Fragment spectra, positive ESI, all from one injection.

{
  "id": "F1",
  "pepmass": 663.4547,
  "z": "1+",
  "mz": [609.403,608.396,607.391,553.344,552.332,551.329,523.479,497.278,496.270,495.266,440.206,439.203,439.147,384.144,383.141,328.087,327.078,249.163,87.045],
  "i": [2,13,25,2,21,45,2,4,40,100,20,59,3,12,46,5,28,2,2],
  "assignment": ["","","C38H56O4P+","","","C34H48O4P+","","","","C30H40O4P+","","C26H32O4P+","","","C22H24O4P+","","C18H16O4P+","",""]
}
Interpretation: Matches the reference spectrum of Tris(2,4-di-tert-butylphenyl)phosphate. Formula C42H63O4P, ion [M+H]+, structure CC(C)(C)c1ccc(OP(=O)(Oc2ccc(C(C)(C)C)cc2C(C)(C)C)Oc2ccc(C(C)(C)C)cc2C(C)(C)C)c(C(C)(C)C)c1. (Organic acids and derivatives / Organic phosphoric acids and derivatives). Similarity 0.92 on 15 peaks. RT = 6.0 min

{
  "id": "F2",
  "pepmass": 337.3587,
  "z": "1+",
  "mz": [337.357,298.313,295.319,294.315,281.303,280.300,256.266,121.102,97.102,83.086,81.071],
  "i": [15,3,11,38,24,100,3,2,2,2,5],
  "assignment": ["C22H45N2+ precursor","","","C20H40N+","","C19H38N+","","","","","C6H9+"]
}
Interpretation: The ion is C22H45N2+. Estimated probability 0.98. RT = 6.0 min

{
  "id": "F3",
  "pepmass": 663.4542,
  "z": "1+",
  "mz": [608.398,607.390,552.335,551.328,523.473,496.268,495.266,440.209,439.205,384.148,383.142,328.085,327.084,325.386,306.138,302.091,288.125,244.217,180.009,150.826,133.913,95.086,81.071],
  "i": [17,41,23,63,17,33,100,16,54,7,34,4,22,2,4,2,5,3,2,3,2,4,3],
  "assignment": ["C38H57O4P+•","C38H56O4P+","C34H49O4P+•","C34H48O4P+","","","C30H40O4P+","","C26H32O4P+","","C22H24O4P+","","","","","","","","","","","",""]
}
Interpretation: Neutral formula C42H63O4P ([M+H]+); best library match Tris(2,4-di-tert-butylphenyl)phosphate, SMILES CC(C)(C)c1ccc(OP(=O)(Oc2ccc(C(C)(C)C)cc2C(C)(C)C)Oc2ccc(C(C)(C)C)cc2C(C)(C)C)c(C(C)(C)C)c1. Regioisomers cannot be ruled out by MS2. (Organic acids and derivatives / Organic phosphoric acids and derivatives). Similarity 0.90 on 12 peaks. RT = 6.1 min

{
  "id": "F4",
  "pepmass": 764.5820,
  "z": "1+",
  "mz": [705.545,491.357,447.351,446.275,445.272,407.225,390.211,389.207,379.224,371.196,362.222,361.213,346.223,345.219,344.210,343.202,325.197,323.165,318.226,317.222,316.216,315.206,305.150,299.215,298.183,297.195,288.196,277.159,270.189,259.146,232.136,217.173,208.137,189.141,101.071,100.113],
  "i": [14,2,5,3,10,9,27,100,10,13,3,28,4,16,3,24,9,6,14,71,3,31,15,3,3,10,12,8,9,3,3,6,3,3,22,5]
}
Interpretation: Unknown. RT = 6.1 min

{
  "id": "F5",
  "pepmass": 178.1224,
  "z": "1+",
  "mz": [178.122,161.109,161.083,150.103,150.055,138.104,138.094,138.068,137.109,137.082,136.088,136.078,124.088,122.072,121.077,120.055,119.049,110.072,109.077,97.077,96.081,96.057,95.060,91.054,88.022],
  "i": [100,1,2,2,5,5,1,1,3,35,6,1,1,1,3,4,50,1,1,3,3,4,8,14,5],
  "assignment": ["C11H16NO+ precursor","","","","","","","","","","C9H12O+•","","","","","","C8H7O+","","","","C6H10N+","","","C7H7+",""]
}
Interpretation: The ion is C11H16NO+. Estimated probability 0.96. RT = 6.2 min

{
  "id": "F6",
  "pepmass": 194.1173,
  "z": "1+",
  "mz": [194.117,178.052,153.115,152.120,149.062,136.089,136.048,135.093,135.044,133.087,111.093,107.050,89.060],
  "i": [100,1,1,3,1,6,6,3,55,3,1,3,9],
  "assignment": ["C11H16NO2+ precursor","","","","","C9H12O+•","","","C8H7O2+","","","C7H7O+",""]
}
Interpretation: The ion is C11H16NO2+. Estimated probability 0.99. RT = 6.2 min

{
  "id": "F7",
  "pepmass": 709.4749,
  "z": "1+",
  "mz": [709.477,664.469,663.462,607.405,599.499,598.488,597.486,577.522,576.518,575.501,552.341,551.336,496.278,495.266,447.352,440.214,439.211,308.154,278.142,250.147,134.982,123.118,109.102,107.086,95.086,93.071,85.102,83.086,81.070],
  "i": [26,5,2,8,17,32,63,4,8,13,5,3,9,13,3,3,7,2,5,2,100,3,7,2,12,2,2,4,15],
  "assignment": ["C38H71NaO8P+ precursor","","","","C37H68NaO4+","","","","","C35H68NaO4+","","","","","","","","","","","CH5NaO4P+","","","","C7H11+","","","C6H11+","C6H9+"]
}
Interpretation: Likely formula C38H71O8P ([M+Na]+, ion C38H71NaO8P+). Class: Glycerophospholipids. Estimated probability 0.94. RT = 6.2 min.
Chance of each structure for C38H71O8P [M+Na]+: 0.30 CCCCCC=CCC=CCCCCCCCC(=O)OC(COC(=O)CCCCCCCCCCCCCCC)COP(=O)(O)OC; 0.05 CCCCCC=CCC=CCCCCCCCC(=O)OCC(COP(=O)(O)OC)OC(=O)CCCCCCCCCCCCCCC (in silico); 0.04 CCCCCCC=CCC=CCCCCCCCC(=O)OC(COC(=O)CCCCCCCCCCCCCC)COP(=O)(O)OC; 0.03 CCCCCC=CCC=CCCCCCCCCCC(=O)OC(COC(=O)CCCCCCCCCCCCC)COP(=O)(O)OC; 0.58 something else

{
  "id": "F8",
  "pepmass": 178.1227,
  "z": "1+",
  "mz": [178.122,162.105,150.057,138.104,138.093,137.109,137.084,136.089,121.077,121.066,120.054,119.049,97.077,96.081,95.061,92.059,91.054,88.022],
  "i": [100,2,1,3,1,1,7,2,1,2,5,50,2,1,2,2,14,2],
  "assignment": ["C11H16NO+ precursor","","","","","","C8H11NO+•","","","","","C8H7O+","","","","","C7H7+",""]
}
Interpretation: The ion is C11H16NO+. Estimated probability 0.96. RT = 6.2 min.
Chance of each structure for C11H16NO [M]+: 0.30 (2-formylphenyl)methyl-trimethylazanium, C[N+](C)(C)Cc1ccccc1C=O; 0.09 trimethyl-(4-methylbenzoyl)azanium, Cc1ccc(C(=O)[N+](C)(C)C)cc1; 0.06 (4-formylphenyl)methyl-trimethylazanium, C[N+](C)(C)Cc1ccc(C=O)cc1; 0.05 [(E)-2-(4-hydroxyphenyl)ethenyl]-trimethylazanium, C[N+](C)(C)C=Cc1ccc(O)cc1; 0.04 (3-formylphenyl)methyl-trimethylazanium, C[N+](C)(C)Cc1cccc(C=O)c1; 0.46 something else

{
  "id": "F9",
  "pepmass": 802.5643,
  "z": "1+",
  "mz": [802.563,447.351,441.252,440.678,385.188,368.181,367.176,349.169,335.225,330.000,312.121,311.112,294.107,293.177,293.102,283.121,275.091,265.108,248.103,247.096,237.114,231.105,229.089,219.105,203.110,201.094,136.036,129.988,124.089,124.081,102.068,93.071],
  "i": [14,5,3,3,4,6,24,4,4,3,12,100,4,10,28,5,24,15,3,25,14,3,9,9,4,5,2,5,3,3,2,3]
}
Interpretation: Unknown. RT = 6.3 min

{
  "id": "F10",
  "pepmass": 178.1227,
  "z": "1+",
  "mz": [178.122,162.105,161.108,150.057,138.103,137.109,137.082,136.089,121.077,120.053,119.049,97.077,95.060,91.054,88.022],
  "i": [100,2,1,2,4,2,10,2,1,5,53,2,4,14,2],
  "assignment": ["C11H16NO+ precursor","","","","","","","","","","C8H7O+","","","C7H7+",""]
}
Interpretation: The ion is C11H16NO+. Estimated probability 0.96. RT = 6.4 min

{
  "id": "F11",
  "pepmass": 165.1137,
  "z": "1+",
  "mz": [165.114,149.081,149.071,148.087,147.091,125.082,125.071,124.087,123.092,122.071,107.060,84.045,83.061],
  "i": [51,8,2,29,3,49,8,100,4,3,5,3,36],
  "assignment": ["C8H13N4+ precursor","","","C8H10N3+","","C5H9N4+","","C6H10N3+","C7H11N2+","","C6H7N2+","","C4H7N2+"]
}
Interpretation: The ion is C8H13N4+. Estimated probability 1.00. RT = 6.4 min

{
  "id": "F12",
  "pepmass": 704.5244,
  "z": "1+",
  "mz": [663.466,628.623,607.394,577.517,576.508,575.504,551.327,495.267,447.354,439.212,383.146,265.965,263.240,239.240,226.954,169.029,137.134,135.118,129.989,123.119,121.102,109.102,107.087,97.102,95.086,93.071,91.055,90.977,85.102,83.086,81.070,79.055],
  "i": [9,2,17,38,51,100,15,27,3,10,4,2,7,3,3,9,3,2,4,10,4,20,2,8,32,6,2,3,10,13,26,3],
  "assignment": ["","","","C37H69O4+","","C37H67O4+","","","","","","","","","","","","","","","","","","C7H13+","C7H11+","C7H9+","","","","C6H11+","C6H9+",""]
}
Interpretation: The ion is C38H75NO8P+. Class: Glycerophospholipids. Estimated probability 0.97. RT = 6.4 min

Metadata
Source: Zea mays with Bacillus subtilis
MS platform: Q-Exactive
Preparation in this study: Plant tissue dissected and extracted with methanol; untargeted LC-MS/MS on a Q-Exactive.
Run details: treatment: Bacillus subtilis inoculation; extract: methanol; material: corn plant tissue
Dataset: Corn-Bacillus Interaction V
Tags: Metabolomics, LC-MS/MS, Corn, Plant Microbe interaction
